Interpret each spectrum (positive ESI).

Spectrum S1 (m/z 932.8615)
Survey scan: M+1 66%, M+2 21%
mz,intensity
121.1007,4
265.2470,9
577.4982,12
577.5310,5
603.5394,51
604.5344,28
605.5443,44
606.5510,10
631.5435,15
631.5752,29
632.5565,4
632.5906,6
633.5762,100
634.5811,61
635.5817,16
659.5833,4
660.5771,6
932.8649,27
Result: Composition C59H114NO6+; not identified further. Likely class: Glycerolipids. (p = 1.00). Observed at 10.0 min. Collision energy 20.
Peaks:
  603.5394 = C39H71O4+
  604.5344 = C38H70NO4+
  605.5443 = C38H71NO4+•
  606.5510 = C38H72NO4+
  633.5762 = C40H75NO4+•
  634.5811 = C40H76NO4+
  932.8649 = C59H114NO6+ (precursor)

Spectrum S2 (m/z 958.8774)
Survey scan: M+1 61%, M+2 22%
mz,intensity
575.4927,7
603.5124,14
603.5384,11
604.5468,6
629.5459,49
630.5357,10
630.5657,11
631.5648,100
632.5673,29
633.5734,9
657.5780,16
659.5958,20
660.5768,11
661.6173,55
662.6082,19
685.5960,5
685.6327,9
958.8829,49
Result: Composition C61H116NO6+; not identified further. Likely class: Glycerolipids. (p = 0.95). Observed at 10.0 min. Collision energy 20.
Peaks:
  603.5384 = C39H71O4+
  630.5657 = C37H76NO6+
  631.5648 = C41H75O4+
  659.5958 = C43H79O4+
  661.6173 = C43H81O4+
  662.6082 = C42H80NO4+
  685.6327 = C42H85O6+
  958.8829 = C61H116NO6+ (precursor)

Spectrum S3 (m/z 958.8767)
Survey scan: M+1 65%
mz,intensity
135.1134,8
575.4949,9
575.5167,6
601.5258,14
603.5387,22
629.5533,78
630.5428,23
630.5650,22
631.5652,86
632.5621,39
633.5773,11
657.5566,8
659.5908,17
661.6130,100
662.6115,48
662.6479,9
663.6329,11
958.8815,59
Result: Composition C61H116NO6+; not identified further. Likely class: Glycerolipids. (p = 0.97). Observed at 10.1 min. Collision energy 20.
Peaks:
  601.5258 = C39H69O4+
  603.5387 = C39H71O4+
  629.5533 = C41H73O4+
  630.5650 = C37H76NO6+
  631.5652 = C41H75O4+
  632.5621 = C40H74NO4+
  659.5908 = C42H77NO4+•
  661.6130 = C43H81O4+
  662.6115 = C42H80NO4+
  662.6479 = C43H84NO3+
  663.6329 = C43H83O4+
  958.8815 = C61H116NO6+ (precursor)

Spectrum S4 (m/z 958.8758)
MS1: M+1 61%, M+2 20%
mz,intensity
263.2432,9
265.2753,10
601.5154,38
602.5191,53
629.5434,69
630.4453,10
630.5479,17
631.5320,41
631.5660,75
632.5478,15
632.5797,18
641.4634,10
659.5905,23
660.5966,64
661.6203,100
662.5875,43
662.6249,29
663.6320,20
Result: Composition C61H116NO6+; not identified further. Likely class: Glycerolipids. (p = 0.97). Observed at 10.1 min. Collision energy 20.
Peaks:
  602.5191 = C38H68NO4+
  629.5434 = C40H71NO4+•
  631.5320 = C40H71O5+
  631.5660 = C41H75O4+
  632.5797 = C41H76O4+•
  659.5905 = C42H77NO4+•
  660.5966 = C42H78NO4+
  661.6203 = C43H81O4+
  662.5875 = C42H78O5+•
  663.6320 = C43H83O4+

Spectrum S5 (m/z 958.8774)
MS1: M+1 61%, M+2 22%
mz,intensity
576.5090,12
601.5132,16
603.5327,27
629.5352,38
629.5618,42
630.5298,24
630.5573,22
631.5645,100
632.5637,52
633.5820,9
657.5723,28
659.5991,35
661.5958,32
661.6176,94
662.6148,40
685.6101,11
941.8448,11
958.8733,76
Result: The ion is best explained as C61H116NO6+. Observed at 10.0 min. Collision energy 20.
Peaks:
  601.5132 = C38H67NO4+•
  630.5573 = C41H74O4+•
  631.5645 = C41H75O4+
  632.5637 = C40H74NO4+
  633.5820 = C41H77O4+
  657.5723 = C42H75NO4+•
  659.5991 = C43H79O4+
  661.6176 = C43H81O4+
  662.6148 = C42H80NO4+
  958.8733 = C61H116NO6+ (precursor)

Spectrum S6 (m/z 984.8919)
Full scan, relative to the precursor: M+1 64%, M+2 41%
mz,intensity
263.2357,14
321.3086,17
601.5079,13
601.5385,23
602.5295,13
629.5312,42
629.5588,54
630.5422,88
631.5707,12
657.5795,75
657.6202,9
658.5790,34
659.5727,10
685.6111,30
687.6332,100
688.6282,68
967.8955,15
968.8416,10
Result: Composition C63H118NO6+; not identified further. Likely class: Glycerolipids. (p = 0.96). Observed at 10.1 min. Collision energy 20.
Peaks:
  601.5079 = C38H67NO4+•
  601.5385 = C36H73O6+
  602.5295 = C39H70O4+•
  631.5707 = C41H75O4+
  657.6202 = C44H81O3+
  658.5790 = C42H76NO4+
  685.6111 = C45H81O4+
  687.6332 = C45H83O4+
  688.6282 = C44H82NO4+
  967.8955 = C63H117NO5+•

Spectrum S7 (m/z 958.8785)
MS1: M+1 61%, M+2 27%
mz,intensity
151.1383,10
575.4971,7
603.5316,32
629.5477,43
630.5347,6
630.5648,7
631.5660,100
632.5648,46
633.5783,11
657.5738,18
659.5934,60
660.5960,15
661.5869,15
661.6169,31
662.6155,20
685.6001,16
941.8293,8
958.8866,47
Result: Composition C61H116NO6+; not identified further. Likely class: Glycerolipids. (p = 0.95). Observed at 10.0 min. Collision energy 20.
Peaks:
  631.5660 = C41H75O4+
  632.5648 = C40H74NO4+
  657.5738 = C42H75NO4+•
  661.6169 = C43H81O4+
  662.6155 = C42H80NO4+
  685.6001 = C44H79NO4+•
  958.8866 = C61H116NO6+ (precursor)

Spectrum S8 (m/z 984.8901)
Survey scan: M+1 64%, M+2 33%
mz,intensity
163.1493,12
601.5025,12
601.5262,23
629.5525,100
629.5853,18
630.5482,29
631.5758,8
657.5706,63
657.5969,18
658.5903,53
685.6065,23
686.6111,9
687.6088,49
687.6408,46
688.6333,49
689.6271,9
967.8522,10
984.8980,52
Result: Composition C63H118NO6+; not identified further. Likely class: Glycerolipids. (p = 0.97). Observed at 10.1 min. Collision energy 20.
Peaks:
  163.1493 = C12H19+
  629.5525 = C41H73O4+
  629.5853 = C42H77O3+
  630.5482 = C40H72NO4+
  657.5706 = C42H75NO4+•
  658.5903 = C43H78O4+•
  685.6065 = C44H79NO4+•
  984.8980 = C63H118NO6+ (precursor)

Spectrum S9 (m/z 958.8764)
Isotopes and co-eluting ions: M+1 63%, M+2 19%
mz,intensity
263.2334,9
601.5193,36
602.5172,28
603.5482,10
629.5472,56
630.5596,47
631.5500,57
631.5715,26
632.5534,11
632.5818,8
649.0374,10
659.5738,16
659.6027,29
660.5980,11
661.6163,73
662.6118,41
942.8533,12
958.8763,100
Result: Composition C61H116NO6+; not identified further. Likely class: Glycerolipids. (p = 0.97). Observed at 10.1 min. Collision energy 20.
Peaks:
  601.5193 = C39H69O4+
  602.5172 = C38H68NO4+
  630.5596 = C41H74O4+•
  631.5715 = C41H75O4+
  632.5818 = C37H78NO6+
  659.6027 = C43H79O4+
  660.5980 = C42H78NO4+
  661.6163 = C43H81O4+
  662.6118 = C42H80NO4+
  942.8533 = C60H112NO6+ (CH4 lost)
  958.8763 = C61H116NO6+ (precursor)

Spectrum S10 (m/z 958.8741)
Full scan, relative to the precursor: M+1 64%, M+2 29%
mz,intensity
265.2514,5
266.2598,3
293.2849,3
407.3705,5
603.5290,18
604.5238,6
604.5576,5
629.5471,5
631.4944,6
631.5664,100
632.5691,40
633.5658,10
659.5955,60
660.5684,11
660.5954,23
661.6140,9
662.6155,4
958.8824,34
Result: Composition C61H116NO6+; not identified further. Likely class: Glycerolipids. (p = 0.95). Observed at 10.0 min. Collision energy 20.
Peaks:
  407.3705 = C30H47+
  603.5290 = C38H69NO4+•
  604.5576 = C35H74NO6+
  631.5664 = C41H75O4+
  659.5955 = C43H79O4+
  660.5684 = C42H76O5+•
  660.5954 = C42H78NO4+
  661.6140 = C43H81O4+
  958.8824 = C61H116NO6+ (precursor)

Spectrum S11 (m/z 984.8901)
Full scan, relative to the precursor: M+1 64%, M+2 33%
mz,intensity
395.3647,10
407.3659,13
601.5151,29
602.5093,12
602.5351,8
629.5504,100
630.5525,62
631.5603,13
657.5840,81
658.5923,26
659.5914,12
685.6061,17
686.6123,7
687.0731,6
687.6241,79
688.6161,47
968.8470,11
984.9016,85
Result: Composition C63H118NO6+; not identified further. Likely class: Glycerolipids. (p = 0.99). Observed at 10.1 min. Collision energy 20.
Peaks:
  602.5351 = C35H72NO6+
  629.5504 = C41H73O4+
  630.5525 = C40H72NO4+
  631.5603 = C40H73NO4+•
  657.5840 = C43H77O4+
  658.5923 = C43H78O4+•
  685.6061 = C44H79NO4+•
  984.9016 = C63H118NO6+ (precursor)

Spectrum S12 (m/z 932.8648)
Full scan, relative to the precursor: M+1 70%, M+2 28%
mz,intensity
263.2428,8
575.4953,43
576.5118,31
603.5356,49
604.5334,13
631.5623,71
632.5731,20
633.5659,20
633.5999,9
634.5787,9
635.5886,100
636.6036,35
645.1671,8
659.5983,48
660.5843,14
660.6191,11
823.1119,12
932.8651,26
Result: Composition C59H114NO6+; not identified further. Likely class: Glycerolipids. (p = 0.99). Observed at 10.0 min. Collision energy 20.
Peaks:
  575.4953 = C36H65NO4+•
  576.5118 = C37H68O4+•
  603.5356 = C39H71O4+
  604.5334 = C38H70NO4+
  632.5731 = C41H76O4+•
  634.5787 = C40H76NO4+
  659.5983 = C43H79O4+
  660.6191 = C39H82NO6+
  932.8651 = C59H114NO6+ (precursor)

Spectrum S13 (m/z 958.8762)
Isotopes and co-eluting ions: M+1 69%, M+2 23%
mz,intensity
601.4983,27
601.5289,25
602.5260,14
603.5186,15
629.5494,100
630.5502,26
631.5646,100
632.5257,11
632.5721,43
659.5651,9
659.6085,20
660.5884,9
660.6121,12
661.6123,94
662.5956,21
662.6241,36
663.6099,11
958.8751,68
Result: Precursor ion composition C61H116NO6+; no structure assigned. Observed at 10.1 min. Collision energy 20.
Peaks:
  602.5260 = C39H70O4+•
  629.5494 = C41H73O4+
  631.5646 = C41H75O4+
  632.5257 = C39H70NO5+
  632.5721 = C41H76O4+•
  659.5651 = C42H75O5+
  660.6121 = C39H82NO6+
  661.6123 = C43H81O4+
  958.8751 = C61H116NO6+ (precursor)

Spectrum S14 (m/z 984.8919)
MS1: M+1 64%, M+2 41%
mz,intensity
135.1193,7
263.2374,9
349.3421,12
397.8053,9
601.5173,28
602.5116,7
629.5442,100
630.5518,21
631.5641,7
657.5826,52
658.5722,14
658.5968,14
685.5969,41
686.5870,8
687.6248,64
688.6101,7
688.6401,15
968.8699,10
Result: Composition C63H118NO6+; not identified further. Likely class: Glycerolipids. (p = 0.99). Observed at 10.1 min. Collision energy 20.
Peaks:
  263.2374 = C18H31O+
  601.5173 = C39H69O4+
  629.5442 = C40H71NO4+•
  630.5518 = C40H72NO4+
  631.5641 = C41H75O4+
  657.5826 = C43H77O4+
  658.5968 = C39H80NO6+
  688.6401 = C45H84O4+•
  968.8699 = C62H114NO6+ (CH4 lost)

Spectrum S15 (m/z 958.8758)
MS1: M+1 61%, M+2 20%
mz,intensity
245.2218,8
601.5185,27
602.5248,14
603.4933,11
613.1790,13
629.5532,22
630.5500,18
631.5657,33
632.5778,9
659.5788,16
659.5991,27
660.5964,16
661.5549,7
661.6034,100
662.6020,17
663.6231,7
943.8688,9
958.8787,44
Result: Composition C61H116NO6+; not identified further. Likely class: Glycerolipids. (p = 0.96). Observed at 10.1 min. Collision energy 20.
Peaks:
  601.5185 = C39H69O4+
  629.5532 = C41H73O4+
  630.5500 = C40H72NO4+
  631.5657 = C41H75O4+
  659.5991 = C43H79O4+
  660.5964 = C42H78NO4+
  661.6034 = C42H79NO4+•
  958.8787 = C61H116NO6+ (precursor)

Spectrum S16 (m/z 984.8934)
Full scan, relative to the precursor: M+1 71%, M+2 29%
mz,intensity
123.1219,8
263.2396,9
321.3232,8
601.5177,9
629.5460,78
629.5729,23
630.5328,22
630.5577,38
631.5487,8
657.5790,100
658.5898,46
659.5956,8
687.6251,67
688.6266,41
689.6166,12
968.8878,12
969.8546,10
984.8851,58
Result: Level 4: C63H118NO6+. Observed at 10.1 min. Collision energy 20.
Peaks:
  263.2396 = C18H31O+
  601.5177 = C39H69O4+
  629.5729 = C38H77O6+
  630.5577 = C41H74O4+•
  658.5898 = C43H78O4+•
  688.6266 = C44H82NO4+

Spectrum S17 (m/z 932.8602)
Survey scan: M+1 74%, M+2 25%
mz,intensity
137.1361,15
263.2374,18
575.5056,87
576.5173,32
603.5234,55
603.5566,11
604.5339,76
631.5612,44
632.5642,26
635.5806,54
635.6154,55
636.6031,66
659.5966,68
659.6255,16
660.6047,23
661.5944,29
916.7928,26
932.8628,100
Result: Composition C59H114NO6+; not identified further. Likely class: Glycerolipids. (p = 0.95). Observed at 10.1 min. Collision energy 20.
Peaks:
  263.2374 = C18H31O+
  575.5056 = C37H67O4+
  576.5173 = C37H68O4+•
  603.5234 = C38H69NO4+•
  603.5566 = C36H75O6+
  604.5339 = C38H70NO4+
  632.5642 = C40H74NO4+
  659.5966 = C43H79O4+
  660.6047 = C43H80O4+•
  932.8628 = C59H114NO6+ (precursor)

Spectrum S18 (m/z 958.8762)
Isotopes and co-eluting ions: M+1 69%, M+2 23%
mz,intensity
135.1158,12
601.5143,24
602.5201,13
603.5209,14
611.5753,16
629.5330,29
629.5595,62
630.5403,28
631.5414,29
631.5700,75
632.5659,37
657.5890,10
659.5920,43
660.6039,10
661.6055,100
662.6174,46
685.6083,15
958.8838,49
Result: Composition C61H116NO6+; not identified further. Likely class: Glycerolipids. (p = 0.95). Observed at 10.1 min. Collision energy 20.
Peaks:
  602.5201 = C38H68NO4+
  603.5209 = C38H69NO4+•
  611.5753 = C42H75O2+
  631.5700 = C41H75O4+
  632.5659 = C40H74NO4+
  657.5890 = C43H77O4+
  659.5920 = C42H77NO4+•
  660.6039 = C43H80O4+•
  661.6055 = C42H79NO4+•
  958.8838 = C61H116NO6+ (precursor)

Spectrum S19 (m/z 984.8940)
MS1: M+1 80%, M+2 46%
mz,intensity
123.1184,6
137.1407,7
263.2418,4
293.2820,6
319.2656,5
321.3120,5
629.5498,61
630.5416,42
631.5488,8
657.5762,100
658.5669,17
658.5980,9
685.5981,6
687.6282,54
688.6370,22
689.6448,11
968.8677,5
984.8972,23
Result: Composition C63H118NO6+; not identified further. Likely class: Glycerolipids. (p = 0.99). Observed at 10.0 min. Collision energy 20.
Peaks:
  123.1184 = C9H15+
  319.2656 = C21H35O2+
  629.5498 = C41H73O4+
  657.5762 = C42H75NO4+•
  658.5980 = C39H80NO6+
  687.6282 = C45H83O4+
  688.6370 = C45H84O4+•
  689.6448 = C45H85O4+
  968.8677 = C62H114NO6+ (CH4 lost)
  984.8972 = C63H118NO6+ (precursor)

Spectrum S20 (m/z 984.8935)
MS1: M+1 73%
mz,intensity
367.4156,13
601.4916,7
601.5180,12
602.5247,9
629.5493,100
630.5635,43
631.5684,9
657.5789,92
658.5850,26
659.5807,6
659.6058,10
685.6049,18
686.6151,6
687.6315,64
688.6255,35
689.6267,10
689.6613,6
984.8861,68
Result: The ion is best explained as C63H118NO6+. Observed at 10.1 min. Collision energy 20.
Peaks:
  601.5180 = C39H69O4+
  629.5493 = C41H73O4+
  630.5635 = C41H74O4+•
  685.6049 = C44H79NO4+•
  686.6151 = C44H80NO4+
  687.6315 = C45H83O4+
  688.6255 = C44H82NO4+

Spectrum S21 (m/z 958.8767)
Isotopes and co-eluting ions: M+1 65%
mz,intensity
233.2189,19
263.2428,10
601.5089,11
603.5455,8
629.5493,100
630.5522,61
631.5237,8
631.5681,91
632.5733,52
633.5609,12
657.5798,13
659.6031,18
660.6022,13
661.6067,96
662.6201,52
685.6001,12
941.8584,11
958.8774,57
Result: Composition C61H116NO6+; not identified further. Likely class: Glycerolipids. (p = 0.99). Observed at 10.0 min. Collision energy 20.
Peaks:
  601.5089 = C38H67NO4+•
  629.5493 = C41H73O4+
  630.5522 = C40H72NO4+
  631.5681 = C41H75O4+
  632.5733 = C41H76O4+•
  657.5798 = C43H77O4+
  659.6031 = C43H79O4+
  661.6067 = C42H79NO4+•
  685.6001 = C44H79NO4+•
  941.8584 = C61H113O6+ (NH3 lost)
  958.8774 = C61H116NO6+ (precursor)

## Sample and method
Listed for the study as a whole: Arabidopsis thaliana, Oryza sativa, Solanum melongena, blank sample
Mass spectrometer: Waters XEVO-G2QTOF
Title: A lipidome atlas in MS-DIAL 4 (Plants study)
Accession: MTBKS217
